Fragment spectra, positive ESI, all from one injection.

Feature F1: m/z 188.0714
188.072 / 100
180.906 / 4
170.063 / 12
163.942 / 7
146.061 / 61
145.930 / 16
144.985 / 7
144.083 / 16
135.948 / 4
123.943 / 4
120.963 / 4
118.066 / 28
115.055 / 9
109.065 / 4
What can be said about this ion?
The ion is C11H10NO2+. Observed at 170 s.
Peak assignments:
115.055 = C9H7+
118.066 = C8H8N+
146.061 = C9H8NO+
188.072 = precursor

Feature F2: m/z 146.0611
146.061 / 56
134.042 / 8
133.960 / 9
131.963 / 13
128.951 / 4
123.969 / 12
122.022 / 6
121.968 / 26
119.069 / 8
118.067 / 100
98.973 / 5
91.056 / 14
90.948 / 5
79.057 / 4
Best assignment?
The ion is C9H8NO+. Observed at 176 s.
Peak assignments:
118.067 = C8H8N+
146.061 = precursor

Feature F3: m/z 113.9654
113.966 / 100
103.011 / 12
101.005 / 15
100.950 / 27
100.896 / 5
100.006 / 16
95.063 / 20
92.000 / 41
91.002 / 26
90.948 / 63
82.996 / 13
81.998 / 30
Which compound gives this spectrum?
No annotation. Observed at 242 s.

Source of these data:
Sample origin: Mus musculus
Acquired on: maXis 4G
Dose: 10x dilution
Setting: germ-free
Extract: methanol
Material: peripheral blood plasma
Dataset: GF vs SPF murine portal peripheral blood
